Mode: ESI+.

Spectrum(title="F1", precursor_mz=354.2844, precursor_charge="1+", mz=[103.0759, 59.0500, 87.0447, 175.1331, 119.0707, 101.0966], intensity=[100, 22, 10, 6, 3, 3], ann=["C5H11O2+", "C3H7O+", "C4H7O2+", "C9H19O3+", "", ""])
-> C17H40NO6+; most likely C17H36O6 as [M+NH4]+. No structure assigned. Class: Organooxygen compounds. RT 15.4 min.
Possible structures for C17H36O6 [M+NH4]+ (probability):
  CCCCOCCOCCOCOCCOCCOCCCC 42%
  other 58%

Spectrum(title="F2", precursor_mz=497.4554, precursor_charge="1+", mz=[71.0863, 57.0708, 85.1019, 101.0603, 129.0548, 111.0445, 147.0653, 297.2433, 91.9316, 99.1175, 83.0498, 311.2580, 315.2540, 113.1330, 329.2692, 55.0551], intensity=[100, 90, 66, 50, 41, 34, 33, 18, 13, 12, 11, 9, 7, 6, 5, 4], ann=["C5H11+", "C4H9+", "C6H13+", "C5H9O2+", "C6H9O3+", "C6H7O2+", "C6H11O4+", "C18H33O3+", "", "C7H15+", "C5H7O+", "C19H35O3+", "C18H35O4+", "C8H17+", "C19H37O4+", ""])
-> Ion formula C31H61O4+; adduct and structure open. Class: Fatty Acyls. RT 15.5 min.

Spectrum(title="F3", precursor_mz=528.4979, precursor_charge="1+", mz=[71.0863, 57.0708, 85.1019, 311.2583, 129.0550, 101.0602, 111.0443, 91.9314, 147.0653, 329.2674, 511.4721, 59.0613, 88.1126, 469.3315, 83.0499, 127.1489, 99.1175, 55.0551, 113.1329], intensity=[100, 83, 71, 47, 45, 42, 41, 29, 29, 28, 26, 15, 12, 8, 7, 5, 4, 4, 4], ann=["C5H11+", "C4H9+", "C6H13+", "", "C6H9O3+", "C5H9O2+", "C6H7O2+", "", "C6H11O4+", "C19H37O4+", "C32H63O4+", "", "", "", "C5H7O+", "C9H19+", "C7H15+", "C4H7+", "C8H17+"])
-> Ion formula C32H66NO4+; adduct and structure open. Class: Fatty Acyls. RT 15.4 min.

Spectrum(title="F4", precursor_mz=483.4409, precursor_charge="1+", mz=[71.0863, 57.0707, 85.1019, 101.0602, 129.0549, 111.0445, 147.0655, 91.9342, 297.2431, 91.9278, 59.0612, 83.0499, 55.0552, 99.1176, 318.9239, 88.1128, 268.9701, 169.1951], intensity=[100, 94, 76, 59, 59, 57, 52, 27, 26, 16, 11, 11, 8, 8, 5, 5, 5, 4], ann=["C5H11+", "C4H9+", "C6H13+", "C5H9O2+", "C6H9O3+", "C6H7O2+", "C6H11O4+", "", "C18H33O3+", "", "", "C5H7O+", "C4H7+", "C7H15+", "", "", "", "C12H25+"])
-> C30H59O4+; most likely C30H58O4 as [M+H]+. No structure assigned. RT 15.6 min.
Possible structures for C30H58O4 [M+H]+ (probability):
  bis(10-methylundecyl) hexanedioate, CC(C)CCCCCCCCCOC(=O)CCCCC(=O)OCCCCCCCCCC(C)C 24%
  didodecyl hexanedioate, CCCCCCCCCCCCOC(=O)CCCCC(=O)OCCCCCCCCCCCC 9%
  bis(2-ethyldecyl) hexanedioate, CCCCCCCCC(CC)COC(=O)CCCCC(=O)OCC(CC)CCCCCCCC 5%
  bis(2-butyloctyl) hexanedioate, CCCCCCC(CCCC)COC(=O)CCCCC(=O)OCC(CCCC)CCCCCC 4%
  other 58%

Spectrum(title="F5", precursor_mz=528.4974, precursor_charge="1+", mz=[71.0863, 57.0708, 85.1019, 311.2584, 129.0549, 147.0652, 101.0603, 111.0444, 511.4733, 91.9306, 329.2687, 99.1173, 113.1330, 469.3288, 88.1127, 83.0498, 59.0612, 512.4762, 127.1483, 383.4587], intensity=[100, 73, 63, 45, 44, 41, 37, 33, 27, 19, 19, 12, 9, 9, 9, 8, 5, 3, 3, 3], ann=["C5H11+", "C4H9+", "C6H13+", "", "C6H9O3+", "C6H11O4+", "C5H9O2+", "C6H7O2+", "C32H63O4+", "", "C19H37O4+", "C7H15+", "C8H17+", "", "", "C5H7O+", "", "", "", ""])
-> Ion formula C32H66NO4+; adduct and structure open. Class: Fatty Acyls. RT 15.5 min.

Spectrum(title="F6", precursor_mz=786.5959, precursor_charge="1+", mz=[184.0736, 86.0971, 125.0002, 786.6011, 367.3368, 403.3127, 399.3626, 185.0771, 60.0816], intensity=[100, 18, 11, 6, 5, 5, 4, 3, 3], ann=["C5H15NO4P+", "C5H12N+", "C2H6O4P+", "C44H85NO8P+ (precursor)", "C27H43+", "", "C28H47O+", "", ""])
-> Lipid: PC 36:2 (C44H84NO8P, [M+H]+). RT 15.4 min.

Spectrum(title="F7", precursor_mz=483.4395, precursor_charge="1+", mz=[71.0862, 57.0708, 85.1019, 129.0548, 101.0601, 111.0446, 147.0653, 91.9298, 297.2441, 83.0503, 59.0615, 99.1178, 88.1129, 119.9392, 55.0153], intensity=[100, 100, 76, 60, 51, 48, 43, 32, 26, 16, 10, 9, 6, 4, 3], ann=["C5H11+", "C4H9+", "C6H13+", "C6H9O3+", "C5H9O2+", "C6H7O2+", "C6H11O4+", "", "C18H33O3+", "C5H7O+", "", "C7H15+", "", "", ""])
-> C30H59O4+; most likely C30H58O4 as [M+H]+. No structure assigned. Class: Fatty Acyls. RT 15.5 min.
Possible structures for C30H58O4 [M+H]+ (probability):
  bis(10-methylundecyl) hexanedioate, CC(C)CCCCCCCCCOC(=O)CCCCC(=O)OCCCCCCCCCC(C)C 24%
  didodecyl hexanedioate, CCCCCCCCCCCCOC(=O)CCCCC(=O)OCCCCCCCCCCCC 9%
  bis(2-ethyldecyl) hexanedioate, CCCCCCCCC(CC)COC(=O)CCCCC(=O)OCC(CC)CCCCCCCC 5%
  bis(2-butyloctyl) hexanedioate, CCCCCCC(CCCC)COC(=O)CCCCC(=O)OCC(CCCC)CCCCCC 4%
  other 58%

Spectrum(title="F8", precursor_mz=511.4712, precursor_charge="1+", mz=[71.0863, 57.0708, 85.1018, 129.0549, 101.0603, 111.0444, 147.0654, 311.2588, 91.9317, 83.0498, 55.0551, 329.2697, 113.1331, 99.1174], intensity=[100, 79, 62, 38, 37, 36, 30, 21, 13, 9, 7, 6, 5, 3], ann=["C5H11+", "C4H9+", "C6H13+", "C6H9O3+", "C5H9O2+", "C6H7O2+", "C6H11O4+", "C19H35O3+", "", "C5H7O+", "C4H7+", "C19H37O4+", "C8H17+", ""])
-> Ion formula C32H63O4+; adduct and structure open. Class: Fatty Acyls. RT 15.4 min.

Spectrum(title="F9", precursor_mz=804.5527, precursor_charge="1+", mz=[184.0735, 367.3360, 413.2677, 399.3616, 81.0707, 333.2385, 731.5960, 159.1169, 59.0613, 403.3129, 732.5967, 86.0970, 95.0862, 69.0708, 71.0863, 97.1017, 111.1172, 109.1017, 185.0767, 133.1011, 281.2473, 91.9346, 105.0703, 91.9287, 768.5721, 349.2508, 400.3696, 161.1329], intensity=[100, 46, 40, 39, 35, 31, 30, 27, 27, 25, 24, 23, 21, 21, 18, 17, 17, 17, 16, 15, 10, 9, 9, 9, 9, 9, 8, 8], ann=["C5H15NO4P+", "C27H43+", "", "C28H47O+", "C6H9+", "", "", "C12H15+", "", "", "", "C5H12N+", "C7H11+", "C5H9+", "C5H11+", "C7H13+", "C8H15+", "C8H13+", "", "C10H13+", "C18H33O2+", "", "C8H9+", "", "", "", "", "C12H17+"])
-> Lipid: PC 38:7 (C46H78NO8P, [M+H]+). RT 15.5 min.

Spectrum(title="F10", precursor_mz=511.4708, precursor_charge="1+", mz=[71.0863, 57.0708, 85.1019, 129.0549, 101.0603, 111.0445, 147.0653, 311.2586, 329.2693, 99.1174, 113.1329, 469.3284, 127.1483, 470.3317, 55.0551, 83.0500], intensity=[100, 77, 61, 41, 40, 37, 32, 27, 9, 9, 8, 7, 7, 7, 6, 6], ann=["C5H11+", "C4H9+", "C6H13+", "C6H9O3+", "C5H9O2+", "C6H7O2+", "C6H11O4+", "C19H35O3+", "C19H37O4+", "C7H15+", "C8H17+", "", "C9H19+", "", "C4H7+", "C5H7O+"])
-> Ion formula C32H63O4+; adduct and structure open. Class: Fatty Acyls. RT 15.5 min.

Spectrum(title="F11", precursor_mz=354.2840, precursor_charge="1+", mz=[103.0759, 59.0500, 87.0447, 175.1330, 119.0705, 101.0966], intensity=[100, 21, 12, 7, 3, 3], ann=["C5H11O2+", "C3H7O+", "C4H7O2+", "C9H19O3+", "", ""])
-> C17H40NO6+; most likely C17H36O6 as [M+NH4]+. No structure assigned. Class: Organooxygen compounds. RT 15.6 min.
Possible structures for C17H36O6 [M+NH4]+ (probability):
  CCCCOCCOCCOCOCCOCCOCCCC 42%
  other 58%

Spectrum(title="F12", precursor_mz=497.4555, precursor_charge="1+", mz=[71.0863, 57.0708, 85.1019, 101.0603, 111.0445, 129.0549, 147.0653, 311.2575, 91.9325, 297.2439, 83.0499, 99.1175, 55.0552, 113.1332, 97.1018], intensity=[100, 77, 63, 44, 41, 41, 28, 11, 9, 9, 8, 7, 3, 3, 3], ann=["C5H11+", "C4H9+", "C6H13+", "C5H9O2+", "C6H7O2+", "C6H9O3+", "C6H11O4+", "C19H35O3+", "", "C18H33O3+", "C5H7O+", "C7H15+", "", "", ""])
-> Ion formula C31H61O4+; adduct and structure open. Class: Fatty Acyls. RT 15.3 min.

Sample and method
Organism: Homo sapiens
Instrument: Q-Exactive
Preparation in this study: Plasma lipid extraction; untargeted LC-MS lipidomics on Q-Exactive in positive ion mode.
Method: positive mode LC-MS, Q-Exactive
Material: plasma
Clinical group: early-stage lung cancer
Dataset: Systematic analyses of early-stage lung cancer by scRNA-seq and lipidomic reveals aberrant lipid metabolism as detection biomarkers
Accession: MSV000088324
